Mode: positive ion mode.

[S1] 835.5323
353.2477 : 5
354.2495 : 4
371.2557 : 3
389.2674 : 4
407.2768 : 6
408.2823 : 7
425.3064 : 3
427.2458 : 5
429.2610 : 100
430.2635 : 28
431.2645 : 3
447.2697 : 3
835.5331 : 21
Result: Ion formula C48H76NaO10+; adduct and structure open. (p = 0.97). RT 298 s.
Fragment ions: 353.2477 C24H33O2+ | 835.5331 C48H76NaO10+ precursor

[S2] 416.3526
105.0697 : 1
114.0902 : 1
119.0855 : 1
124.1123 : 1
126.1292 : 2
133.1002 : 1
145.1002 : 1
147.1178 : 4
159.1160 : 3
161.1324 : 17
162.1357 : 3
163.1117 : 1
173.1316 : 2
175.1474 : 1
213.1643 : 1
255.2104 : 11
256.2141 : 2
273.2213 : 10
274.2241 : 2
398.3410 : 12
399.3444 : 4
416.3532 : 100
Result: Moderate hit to Tomatidine, CC1CCC2(NC1)OC1CC3C4CCC5CC(O)CCC5(C)C4CCC3(C)C1C2C; C27H45NO2 as [M+H]+. The formula is firmer than the structure. RT 303 s.
Fragment ions: 114.0902 C6H12NO+ | 124.1123 C8H14N+ | 145.1002 C11H13+ | 159.1160 C12H15+ | 161.1324 C12H17+ | 255.2104 C19H27+ loss of C8H19NO2 | 273.2213 C19H29O+ loss of C8H17NO | 398.3410 C27H44NO+ loss of H2O | 416.3532 C27H46NO2+ precursor

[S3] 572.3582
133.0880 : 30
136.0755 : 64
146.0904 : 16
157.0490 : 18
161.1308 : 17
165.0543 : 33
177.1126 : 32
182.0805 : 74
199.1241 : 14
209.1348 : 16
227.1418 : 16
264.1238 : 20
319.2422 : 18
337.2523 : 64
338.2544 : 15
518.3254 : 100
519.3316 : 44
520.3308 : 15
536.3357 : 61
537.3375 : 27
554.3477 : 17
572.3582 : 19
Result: [M+H]+ of C33H49NO7. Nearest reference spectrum Tyr-CA, CC(CCC(=O)NC(Cc1ccc(O)cc1)C(=O)O)C1CCC2C3C(O)CC4CC(O)CCC4(C)C3CC(O)C12C; the fit is partial, so an isomer is as likely. Could also be Tyr-aMCA (CC(CCC(=O)NC(Cc1ccc(O)cc1)C(=O)O)C1CCC2C3C(O)C(O)C4CC(O)CCC4(C)C3CCC12C). RT 303 s.
Fragment ions: 136.0755 C8H10NO+ | 165.0543 C9H9O3+ | 182.0805 C9H12NO3+ | 227.1418 C16H19O+ | 264.1238 C14H18NO4+ | 319.2422 C24H31+ | 337.2523 C24H33O+ | 518.3254 C33H44NO4+ loss of 3 H2O | 536.3357 C33H46NO5+ loss of 2 H2O | 572.3582 C33H50NO7+ precursor

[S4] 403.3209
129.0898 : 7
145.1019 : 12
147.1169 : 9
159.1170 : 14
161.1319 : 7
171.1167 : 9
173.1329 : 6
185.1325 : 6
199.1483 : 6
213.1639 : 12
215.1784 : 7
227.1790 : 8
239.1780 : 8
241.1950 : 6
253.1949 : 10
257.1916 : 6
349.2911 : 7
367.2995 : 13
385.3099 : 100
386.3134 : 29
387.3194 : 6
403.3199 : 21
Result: Ion formula C26H43O3+; adduct and structure open. Likely class: Steroids and steroid derivatives. (p = 1.00). RT 304 s.
Fragment ions: 129.0898 C7H13O2+ | 147.1169 C11H15+ | 159.1170 C12H15+ | 161.1319 C12H17+ | 171.1167 C13H15+ | 173.1329 C13H17+ | 185.1325 C14H17+ | 199.1483 C15H19+ | 213.1639 C16H21+ loss of C10H22O3 | 215.1784 C16H23+ loss of C10H20O3 | 227.1790 C17H23+ loss of C9H20O3 | 241.1950 C18H25+ loss of C8H18O3 | 367.2995 C26H39O+ loss of 2 H2O | 385.3099 C26H41O2+ loss of H2O | 403.3199 C26H43O3+ precursor

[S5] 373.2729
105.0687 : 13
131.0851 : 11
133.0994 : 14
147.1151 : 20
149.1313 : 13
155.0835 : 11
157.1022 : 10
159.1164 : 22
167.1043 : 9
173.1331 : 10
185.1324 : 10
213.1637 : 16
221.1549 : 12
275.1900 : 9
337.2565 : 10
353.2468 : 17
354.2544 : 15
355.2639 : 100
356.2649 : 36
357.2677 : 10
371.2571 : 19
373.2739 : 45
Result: Ion formula C24H37O3+; adduct and structure open. (p = 0.99). RT 306 s.
Fragment ions: 105.0687 C8H9+ | 131.0851 C10H11+ | 149.1313 C11H17+ | 159.1164 C12H15+ | 185.1324 C14H17+ loss of C10H20O3 | 213.1637 C16H21+ loss of C8H16O3 | 354.2544 C24H34O2+• | 355.2639 C24H35O2+ loss of H2O | 373.2739 C24H37O3+ precursor

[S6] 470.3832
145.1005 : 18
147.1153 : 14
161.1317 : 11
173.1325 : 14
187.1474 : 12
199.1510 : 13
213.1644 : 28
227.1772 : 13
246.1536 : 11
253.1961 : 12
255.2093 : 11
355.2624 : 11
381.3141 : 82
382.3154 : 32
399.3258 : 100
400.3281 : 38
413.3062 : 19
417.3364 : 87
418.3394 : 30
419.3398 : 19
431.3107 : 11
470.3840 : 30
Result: Likely formula C27H48O5 ([M+NH4]+, ion C27H52NO5+). Likely class: Steroids and steroid derivatives. (p = 0.94). RT 316 s.
Possible structures for C27H48O5 [M+NH4]+ (probability): 5beta-Bufol, CC(CCCC(C)(O)CO)C1CCC2C3C(O)CC4CC(O)CCC4(C)C3CC(O)C12C: 0.14 | 5b-Cholestane-3a,7a,12a,24,25-pentol, CC(CCC(O)C(C)(C)O)C1CCC2C3C(O)CC4CC(O)CCC4(C)C3CC(O)C12C: 0.08 | 5b-Cholestane-3a,7a,12a,23R,25-pentol, CC(CC(O)CC(C)(C)O)C1CCC2C3C(O)CC4CC(O)CCC4(C)C3CC(O)C12C: 0.05 | 5beta-cholestane-3alpha,7alpha,12alpha,24,26-pentol, CC(CO)C(O)CCC(C)C1CCC2C3C(O)CC4CC(O)CCC4(C)C3CC(O)C12C: 0.04 | not listed: 0.69
Fragment ions: 145.1005 C11H13+ | 161.1317 C12H17+ | 173.1325 C13H17+ | 187.1474 C14H19+ | 213.1644 C16H21+ | 255.2093 C19H27+ | 381.3141 C27H41O+ loss of H11NO4 | 399.3258 C27H43O2+ loss of H9NO3 | 417.3364 C27H45O3+ loss of 2 H2O + NH3 | 470.3840 C27H52NO5+ precursor

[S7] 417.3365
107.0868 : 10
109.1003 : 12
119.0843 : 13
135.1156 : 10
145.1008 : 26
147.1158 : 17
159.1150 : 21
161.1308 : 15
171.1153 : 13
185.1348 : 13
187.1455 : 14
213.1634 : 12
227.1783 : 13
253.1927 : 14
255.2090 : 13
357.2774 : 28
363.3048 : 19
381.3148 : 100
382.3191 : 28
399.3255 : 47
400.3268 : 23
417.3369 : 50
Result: Ion formula C27H45O3+; adduct and structure open. (p = 1.00) Possibly an in-source product of S6. RT 317 s.
Fragment ions: 109.1003 C8H13+ | 119.0843 C9H11+ | 135.1156 C10H15+ | 145.1008 C11H13+ | 147.1158 C11H15+ | 213.1634 C16H21+ | 227.1783 C17H23+ loss of C10H22O3 | 255.2090 C19H27+ loss of C8H18O3 | 357.2774 C24H37O2+ loss of C3H8O | 363.3048 C27H39+ loss of 3 H2O | 381.3148 C27H41O+ loss of 2 H2O | 399.3255 C27H43O2+ loss of H2O | 417.3369 C27H45O3+ precursor

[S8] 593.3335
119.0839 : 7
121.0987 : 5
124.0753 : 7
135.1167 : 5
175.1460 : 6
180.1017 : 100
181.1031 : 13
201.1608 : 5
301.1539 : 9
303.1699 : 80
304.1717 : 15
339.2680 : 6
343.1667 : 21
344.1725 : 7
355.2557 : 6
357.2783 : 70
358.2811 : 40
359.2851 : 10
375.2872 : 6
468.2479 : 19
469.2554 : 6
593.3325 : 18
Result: Likely formula C33H44N4O6 ([M+H]+, ion C33H45N4O6+). (p = 0.97). RT 320 s.
Possible structures for C33H44N4O6 [M+H]+ (probability): Urobilinogen, CCC1=C(C)C(Cc2[nH]c(Cc3[nH]c(CC4NC(=O)C(C)=C4CC)c(C)c3CCC(=O)O)c(CCC(=O)O)c2C)NC1=O: 0.48 | CCC1=C(C)C(Cc2[nH]c(Cc3[nH]c(CC4NC(=O)C(CC)=C4C)c(C)c3CCC(=O)O)c(CCC(=O)O)c2C)NC1=O: 0.08 | not listed: 0.44
Fragment ions: 124.0753 C7H10NO+ | 135.1167 C10H15+ | 180.1017 C10H14NO2+ | 301.1539 C17H21N2O3+ | 303.1699 C17H23N2O3+ | 339.2680 C24H35O+ | 355.2557 C14H35N4O6+ | 357.2783 C24H37O2+ | 375.2872 C24H39O3+ | 468.2479 C26H34N3O5+ loss of C7H11NO | 469.2554 C28H37O6+ loss of C5H8N4 | 593.3325 C33H45N4O6+ precursor

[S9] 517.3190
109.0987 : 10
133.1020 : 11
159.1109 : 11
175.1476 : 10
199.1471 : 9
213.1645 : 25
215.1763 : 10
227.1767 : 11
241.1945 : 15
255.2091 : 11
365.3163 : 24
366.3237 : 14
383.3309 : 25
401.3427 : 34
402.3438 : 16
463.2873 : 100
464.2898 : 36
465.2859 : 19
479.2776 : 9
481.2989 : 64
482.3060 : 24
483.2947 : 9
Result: Likely formula C27H48O7S ([M+H]+, ion C27H49O7S+). (p = 0.93). RT 322 s.
Possible structures for C27H48O7S [M+H]+ (probability): CC(CCCC(C)C1CCC2C3C(O)CC4CC(O)CCC4(C)C3CC(O)C12C)COS(=O)(=O)O (in silico): 0.11 | not listed: 0.89
Fragment ions: 175.1476 C13H19+ | 199.1471 C15H19+ | 241.1945 C18H25+ | 255.2091 C19H27+ | 401.3427 C24H49O2S+ loss of C3O5 | 463.2873 C27H43O4S+ loss of 3 H2O | 465.2859 C23H45O7S+ loss of C4H4 | 481.2989 C27H45O5S+ loss of 2 H2O | 482.3060 C27H46O5S+•

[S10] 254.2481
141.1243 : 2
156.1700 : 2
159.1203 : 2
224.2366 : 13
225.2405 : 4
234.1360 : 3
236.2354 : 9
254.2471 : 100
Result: Ion formula C16H32NO+; adduct and structure open. (p = 0.97). RT 324 s.
Fragment ions: 224.2366 C15H30N+ loss of CH2O | 236.2354 C16H30N+ loss of H2O | 254.2471 C16H32NO+ precursor

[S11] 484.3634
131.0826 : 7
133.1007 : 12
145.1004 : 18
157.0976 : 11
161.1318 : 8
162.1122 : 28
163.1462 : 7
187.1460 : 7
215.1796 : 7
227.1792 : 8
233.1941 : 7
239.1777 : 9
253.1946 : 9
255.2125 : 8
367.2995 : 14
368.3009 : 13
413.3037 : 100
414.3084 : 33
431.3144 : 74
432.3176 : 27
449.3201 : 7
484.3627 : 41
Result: Ion formula C27H50NO6+; adduct and structure open. (p = 0.99). RT 325 s.
Fragment ions: 133.1007 C10H13+ | 145.1004 C11H13+ | 161.1318 C12H17+ | 162.1122 C7H16NO3+ | 215.1796 C16H23+ | 227.1792 C17H23+ | 239.1777 C18H23+ | 253.1946 C19H25+ | 367.2995 C26H39O+ loss of CH11NO5 | 413.3037 C27H41O3+ loss of H9NO3 | 431.3144 C27H43O4+ loss of 2 H2O + NH3 | 484.3627 C27H50NO6+ precursor

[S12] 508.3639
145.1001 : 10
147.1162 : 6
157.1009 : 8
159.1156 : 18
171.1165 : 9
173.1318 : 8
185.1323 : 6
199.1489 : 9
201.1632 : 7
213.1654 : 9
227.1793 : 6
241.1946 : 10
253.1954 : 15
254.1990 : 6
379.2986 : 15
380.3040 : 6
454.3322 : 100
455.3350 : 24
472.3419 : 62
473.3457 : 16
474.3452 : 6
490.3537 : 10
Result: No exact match. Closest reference: trihydroxycholestanoic acid, CC(CCCC(C)C1CCC2C3C(O)CC4CC(O)CCC4(C)C3CC(O)C12C)C(=O)O ([M+H]+ 451.3418), shifted by +57.0215 (+C2H3NO). Likely C29H49NO6, observed as [M+H]+. The formula is firmer than the structure. RT 328 s.
Fragment ions: 145.1001 C11H13+ | 147.1162 C11H15+ | 157.1009 C12H13+ | 159.1156 C12H15+ | 171.1165 C13H15+ | 173.1318 C13H17+ | 185.1323 C14H17+ | 201.1632 C15H21+ | 241.1946 C18H25+ | 253.1954 C19H25+ | 379.2986 C27H39O+ loss of C2H11NO5 | 454.3322 C29H44NO3+ loss of 3 H2O | 472.3419 C29H46NO4+ loss of 2 H2O

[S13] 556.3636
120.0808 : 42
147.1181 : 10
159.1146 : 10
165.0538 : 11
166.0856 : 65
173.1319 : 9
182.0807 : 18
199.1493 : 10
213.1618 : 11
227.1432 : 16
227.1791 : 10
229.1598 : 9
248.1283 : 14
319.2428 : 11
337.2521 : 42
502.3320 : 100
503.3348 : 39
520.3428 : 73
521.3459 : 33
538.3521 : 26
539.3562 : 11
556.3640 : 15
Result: Formula C33H49NO6, ion [M+H]+. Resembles Phe-CA (CC(CCC(=O)NC(Cc1ccccc1)C(=O)O)C1CCC2C3C(O)CC4CC(O)CCC4(C)C3CC(O)C12C) but not peak for peak; possibly an isomer. RT 329 s.
Fragment ions: 120.0808 C8H10N+ | 166.0856 C9H12NO2+ | 227.1432 C16H19O+ | 227.1791 C17H23+ | 248.1283 C14H18NO3+ | 319.2428 C24H31+ | 337.2521 C24H33O+ | 502.3320 C33H44NO3+ loss of 3 H2O | 520.3428 C33H46NO4+ loss of 2 H2O | 556.3640 C33H50NO6+ precursor

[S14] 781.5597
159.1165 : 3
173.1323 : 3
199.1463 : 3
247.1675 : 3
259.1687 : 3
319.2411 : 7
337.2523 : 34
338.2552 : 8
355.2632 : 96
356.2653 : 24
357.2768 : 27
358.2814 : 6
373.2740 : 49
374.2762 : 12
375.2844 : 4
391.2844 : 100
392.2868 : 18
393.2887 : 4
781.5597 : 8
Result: Ion formula C48H77O8+; adduct and structure open. Likely class: Steroids and steroid derivatives. (p = 1.00). RT 333 s.
Fragment ions: 319.2411 C24H31+ | 337.2523 C24H33O+ | 355.2632 C24H35O2+ | 357.2768 C24H37O2+ | 373.2740 C24H37O3+ | 391.2844 C24H39O4+ | 781.5597 C48H77O8+ precursor

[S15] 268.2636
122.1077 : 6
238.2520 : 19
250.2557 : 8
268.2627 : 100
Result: Ion formula C17H34NO+; adduct and structure open. (p = 0.99). RT 342 s.
Possible structures for C17H33NO [M+H]+ (probability): CCCCCCCCC1OCN2CC(CC)CCC12: 0.12 | CCCCCCCCCCC1OCN2CCCCC12: 0.11 | 5-decylazepane-2-carbaldehyde, CCCCCCCCCCC1CCNC(C=O)CC1: 0.05 | not listed: 0.72
Fragment ions: 238.2520 C16H32N+ loss of CH2O | 268.2627 C17H34NO+ precursor

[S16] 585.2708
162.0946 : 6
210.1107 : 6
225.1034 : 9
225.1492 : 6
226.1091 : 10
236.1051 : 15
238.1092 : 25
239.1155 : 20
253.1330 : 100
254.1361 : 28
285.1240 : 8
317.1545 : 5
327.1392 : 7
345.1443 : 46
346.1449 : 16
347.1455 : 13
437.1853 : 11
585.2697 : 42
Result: Likely formula C33H36N4O6 ([M+H]+, ion C33H37N4O6+). Likely class: Tetrapyrroles and derivatives. (p = 0.94). RT 347 s.
Possible structures for C33H36N4O6 [M+H]+ (probability): C=CC1=C(C)C(=Cc2[nH]c(Cc3[nH]c(C=C4NC(=O)C(C)=C4CCC(=O)O)c(CCC(=O)O)c3C)c(C)c2C=C)NC1=O: 0.07 | C=CC1=C(C)C(=O)NC1=Cc1[nH]c(Cc2[nH]c(C=C3NC(=O)C(C)=C3CCC(=O)O)c(CCC(=O)O)c2C)c(C)c1C=C: 0.06 | C=CC1=C(C)C(=O)NC1=Cc1[nH]c(Cc2[nH]c(C=C3NC(=O)C(C)=C3CCC(=O)O)c(CCC(=O)O)c2C)c(C=C)c1C: 0.05 | not listed: 0.82
Fragment ions: 225.1492 C13H21O3+ | 238.1092 C15H14N2O+• | 239.1155 C12H17NO4+• | 253.1330 C16H17N2O+ | 285.1240 C16H17N2O3+ | 317.1545 C22H21O2+ | 345.1443 C18H21N2O5+ | 347.1455 C17H21N3O5+• | 437.1853 C28H25N2O3+ loss of C5H12N2O3 | 585.2697 C33H37N4O6+ precursor

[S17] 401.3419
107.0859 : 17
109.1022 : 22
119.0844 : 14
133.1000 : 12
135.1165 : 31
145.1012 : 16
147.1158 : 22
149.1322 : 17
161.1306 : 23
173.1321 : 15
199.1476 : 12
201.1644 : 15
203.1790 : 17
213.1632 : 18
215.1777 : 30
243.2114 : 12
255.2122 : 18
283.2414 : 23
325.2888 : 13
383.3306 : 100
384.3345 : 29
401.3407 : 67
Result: Ion formula C27H45O2+; adduct and structure open. Likely class: Steroids and steroid derivatives. (p = 0.99). RT 349 s.
Fragment ions: 107.0859 C8H11+ | 119.0844 C9H11+ | 133.1000 C10H13+ | 135.1165 C10H15+ | 145.1012 C11H13+ | 147.1158 C11H15+ | 149.1322 C11H17+ | 173.1321 C13H17+ | 199.1476 C15H19+ | 203.1790 C15H23+ loss of C12H22O2 | 213.1632 C16H21+ loss of C11H24O2 | 215.1777 C16H23+ loss of C11H22O2 | 243.2114 C18H27+ loss of C9H18O2 | 283.2414 C21H31+ loss of C6H14O2 | 325.2888 C24H37+ loss of C3H8O2 | 383.3306 C27H43O+ loss of H2O | 401.3407 C27H45O2+ precursor

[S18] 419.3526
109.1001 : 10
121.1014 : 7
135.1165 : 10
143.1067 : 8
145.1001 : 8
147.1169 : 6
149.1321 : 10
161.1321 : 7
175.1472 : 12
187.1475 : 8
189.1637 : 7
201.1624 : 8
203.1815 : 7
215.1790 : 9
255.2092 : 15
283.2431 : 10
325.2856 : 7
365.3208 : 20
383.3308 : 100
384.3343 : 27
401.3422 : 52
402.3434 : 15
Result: Ion formula C27H47O3+; adduct and structure open. (p = 1.00). RT 349 s.
Fragment ions: 109.1001 C8H13+ | 121.1014 C9H13+ | 135.1165 C10H15+ | 143.1067 C8H15O2+ | 145.1001 C11H13+ | 147.1169 C11H15+ | 149.1321 C11H17+ | 161.1321 C12H17+ | 175.1472 C13H19+ | 187.1475 C14H19+ | 189.1637 C14H21+ | 201.1624 C15H21+ | 215.1790 C16H23+ | 365.3208 C27H41+ loss of 3 H2O | 383.3308 C27H43O+ loss of 2 H2O | 401.3422 C27H45O2+ loss of H2O

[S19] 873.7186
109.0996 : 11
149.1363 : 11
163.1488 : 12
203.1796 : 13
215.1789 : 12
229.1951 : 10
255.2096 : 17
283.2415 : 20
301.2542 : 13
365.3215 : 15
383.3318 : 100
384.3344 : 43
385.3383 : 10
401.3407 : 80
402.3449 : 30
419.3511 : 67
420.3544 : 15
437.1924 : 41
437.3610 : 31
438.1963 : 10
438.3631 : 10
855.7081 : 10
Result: Ion formula C54H97O8+; adduct and structure open. (p = 0.95). RT 350 s.
Fragment ions: 203.1796 C15H23+ | 215.1789 C16H23+ | 229.1951 C17H25+ | 255.2096 C19H27+ | 283.2415 C21H31+ | 383.3318 C27H43O+ | 401.3407 C27H45O2+ | 419.3511 C27H47O3+ | 437.3610 C27H49O4+ | 855.7081 C54H95O7+ loss of H2O

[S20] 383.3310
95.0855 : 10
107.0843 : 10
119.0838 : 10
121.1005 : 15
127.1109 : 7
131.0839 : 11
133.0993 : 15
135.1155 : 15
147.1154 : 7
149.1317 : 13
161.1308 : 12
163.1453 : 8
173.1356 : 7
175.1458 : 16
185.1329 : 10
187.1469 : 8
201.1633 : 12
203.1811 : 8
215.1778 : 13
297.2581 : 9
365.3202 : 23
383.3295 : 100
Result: Ion formula C27H43O+; adduct and structure open. (p = 1.00). RT 358 s.
Possible structures (probability): 7-dehydrodesmosterol, CC(C)=CCCC(C)C1CCC2C3=CC=C4CC(O)CCC4(C)C3CCC21C as [M+H]+: 0.22 | 24-oxocholesterol (LMST01010133), CC(C)C(=O)CCC(C)C1CCC2C3CC=C4CC(O)CCC4(C)C3CCC12C as [M+H-H2O]+: 0.09 | alfacalcidol, C=C1C(=CC=C2CCCC3(C)C2CCC3C(C)CCCC(C)C)CC(O)CC1O as [M+H-H2O]+: 0.08 | CC(C)C(=O)CCC(C)C1CCC2C3CC=C4C=CCCC4(C)C3CCC12C as [M+H]+: 0.07 | 3beta-hydroxy-5-cholesten-26-al, CC(C=O)CCCC(C)C1CCC2C3CC=C4CC(O)CCC4(C)C3CCC12C as [M+H-H2O]+: 0.05 | not listed: 0.49
Fragment ions: 95.0855 C7H11+ | 107.0843 C8H11+ | 121.1005 C9H13+ | 127.1109 C8H15O+ | 135.1155 C10H15+ | 149.1317 C11H17+ | 185.1329 C14H17+ loss of C13H26O | 187.1469 C14H19+ loss of C13H24O | 201.1633 C15H21+ loss of C12H22O | 215.1778 C16H23+ loss of C11H20O | 297.2581 C22H33+ loss of C5H10O | 365.3202 C27H41+ loss of H2O | 383.3295 C27H43O+ precursor

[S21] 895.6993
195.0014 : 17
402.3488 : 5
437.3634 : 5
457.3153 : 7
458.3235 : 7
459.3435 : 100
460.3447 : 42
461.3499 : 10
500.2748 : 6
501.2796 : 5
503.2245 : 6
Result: Ion formula C54H96NaO8+; adduct and structure open. (p = 1.00). RT 360 s.
Fragment ions: 437.3634 C27H49O4+ | 457.3153 C25H45O7+ | 501.2796 C27H42NaO7+

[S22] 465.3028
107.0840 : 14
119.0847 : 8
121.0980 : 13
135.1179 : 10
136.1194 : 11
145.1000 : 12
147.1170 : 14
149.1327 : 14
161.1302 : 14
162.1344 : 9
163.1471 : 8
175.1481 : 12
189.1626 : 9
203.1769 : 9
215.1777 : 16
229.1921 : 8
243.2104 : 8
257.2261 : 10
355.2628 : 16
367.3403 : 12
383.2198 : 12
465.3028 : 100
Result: Ion formula C27H45O4S+; adduct and structure open. (p = 0.94). RT 364 s.
Fragment ions: 119.0847 C9H11+ | 145.1000 C11H13+ | 147.1170 C11H15+ | 149.1327 C11H17+ | 163.1471 C12H19+ | 175.1481 C13H19+ | 189.1626 C14H21+ | 215.1777 C16H23+ | 243.2104 C18H27+ | 257.2261 C19H29+ | 355.2628 C24H35O2+ loss of C3H10O2S | 465.3028 C27H45O4S+ precursor

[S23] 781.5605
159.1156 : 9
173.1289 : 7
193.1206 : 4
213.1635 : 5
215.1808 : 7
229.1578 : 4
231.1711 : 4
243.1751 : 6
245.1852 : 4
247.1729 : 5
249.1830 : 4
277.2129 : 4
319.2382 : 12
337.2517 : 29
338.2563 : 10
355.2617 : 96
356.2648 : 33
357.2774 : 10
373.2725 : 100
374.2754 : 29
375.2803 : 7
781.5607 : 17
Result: Ion formula C48H77O8+; adduct and structure open. Likely class: Steroids and steroid derivatives. (p = 1.00). RT 369 s.
Fragment ions: 159.1156 C12H15+ | 213.1635 C16H21+ | 229.1578 C16H21O+ | 243.1751 C17H23O+ | 249.1830 C16H25O2+ | 337.2517 C24H33O+ | 355.2617 C24H35O2+ | 357.2774 C24H37O2+ | 373.2725 C24H37O3+ | 781.5607 C48H77O8+ precursor

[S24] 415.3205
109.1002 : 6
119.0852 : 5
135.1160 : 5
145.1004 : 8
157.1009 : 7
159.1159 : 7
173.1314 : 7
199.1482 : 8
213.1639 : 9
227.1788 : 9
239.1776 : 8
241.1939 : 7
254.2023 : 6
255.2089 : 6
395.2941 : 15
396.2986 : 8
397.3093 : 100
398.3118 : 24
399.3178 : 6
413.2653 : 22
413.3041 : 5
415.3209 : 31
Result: Ion formula C27H43O3+; adduct and structure open. Likely class: Steroids and steroid derivatives. (p = 1.00). RT 369 s.
Fragment ions: 109.1002 C8H13+ | 119.0852 C9H11+ | 135.1160 C10H15+ | 145.1004 C11H13+ | 157.1009 C12H13+ | 159.1159 C12H15+ | 173.1314 C13H17+ | 199.1482 C15H19+ | 213.1639 C16H21+ | 227.1788 C17H23+ loss of C10H20O3 | 239.1776 C18H23+ loss of C9H20O3 | 241.1939 C18H25+ loss of C9H18O3 | 255.2089 C19H27+ loss of C8H16O3 | 397.3093 C27H41O2+ loss of H2O | 415.3209 C27H43O3+ precursor

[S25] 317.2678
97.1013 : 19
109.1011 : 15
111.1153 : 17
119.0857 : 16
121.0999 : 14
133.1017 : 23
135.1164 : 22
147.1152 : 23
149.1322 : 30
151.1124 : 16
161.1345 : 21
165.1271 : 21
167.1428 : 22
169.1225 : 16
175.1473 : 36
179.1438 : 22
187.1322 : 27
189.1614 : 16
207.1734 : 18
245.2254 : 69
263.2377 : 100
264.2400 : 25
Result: Likely formula C18H36O4 ([M+H]+, ion C18H37O4+). Likely class: Fatty Acyls. (p = 0.95). RT 372 s.
Fragment ions: 97.1013 C7H13+ | 109.1011 C8H13+ | 119.0857 C9H11+ loss of C9H26O4 | 121.0999 C9H13+ loss of C9H24O4 | 133.1017 C10H13+ loss of C8H24O4 | 135.1164 C10H15+ loss of C8H22O4 | 149.1322 C11H17+ loss of C7H20O4 | 165.1271 C11H17O+ loss of C7H20O3 | 167.1428 C11H19O+ loss of C7H18O3 | 169.1225 C10H17O2+ loss of C8H20O2 | 187.1322 C10H19O3+ loss of C8H18O | 245.2254 C18H29+ loss of H8O4 | 263.2377 C18H31O+ loss of 3 H2O

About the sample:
Sample origin: Homo sapiens
Mass spectrometer: maXis
Study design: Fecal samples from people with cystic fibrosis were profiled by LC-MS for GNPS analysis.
Clinical group: cystic fibrosis
Material: feces
Title: CF Fecal study
MassIVE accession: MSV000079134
